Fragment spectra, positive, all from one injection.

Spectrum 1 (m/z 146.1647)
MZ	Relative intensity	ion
113.1150	84
112.1117	416
85.0853	88
84.0809	836
73.0846	58
72.0811	999	C4H10N+ from *CCCCN
70.0652	46
Neutral formula C7H19N3 ([M+H]+); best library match spermidine, SMILES C(N)CCNCCCCN. Isomers are not excluded. tR 0.2 min.

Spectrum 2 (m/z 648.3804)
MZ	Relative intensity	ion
632.3517	286
631.3533	532	C28H55O15+ (loss of NH3)
199.0943	167
177.1113	403	C8H17O4+
155.0703	269	C8H11O3+
133.0847	999	C6H13O3+
111.0426	175
99.0431	268	C5H7O2+
89.0603	539	C4H9O2+
87.0460	187
Likely formula C28H54O15 ([M+NH4]+, ion C28H58NO15+). tR 3.4 min.
Possible structures for C28H54O15 [M+NH4]+ (probability): 0.08 OCCOCCOCCOCCOCCOCCOC1COC2C(OCCOCCOCCOCCOCCO)COC12 (in silico) | 0.05 O=C(O)CCCCC(=O)OCCOCCOCCOCCOCCOCCOCCOCCOCCOCCOCCO | 0.87 none of these

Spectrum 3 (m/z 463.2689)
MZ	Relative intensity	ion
357.2418	458	C23H33O3+
315.2312	999	C21H31O2+
259.1687	466	C17H23O2+
241.1581	430	C17H21O+
187.1486	473
173.1320	492	C13H17+
171.1173	464	C13H15+
161.1314	401	C12H17+
159.1152	486
157.1004	450	C12H13+
Ion formula C26H39O7+; adduct and structure open. tR 4.4 min.

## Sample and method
Sample origin: Homo sapiens
Instrument: maXis
Preparation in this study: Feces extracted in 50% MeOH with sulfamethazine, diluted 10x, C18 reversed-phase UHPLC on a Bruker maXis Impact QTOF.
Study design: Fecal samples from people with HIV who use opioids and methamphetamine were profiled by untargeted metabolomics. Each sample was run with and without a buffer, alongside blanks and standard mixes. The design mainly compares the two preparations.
Treatment: with buffer
Extract: 50% methanol
Method: C18 RP-UHPLC, Bruker maXis Impact
Material: feces
Clinical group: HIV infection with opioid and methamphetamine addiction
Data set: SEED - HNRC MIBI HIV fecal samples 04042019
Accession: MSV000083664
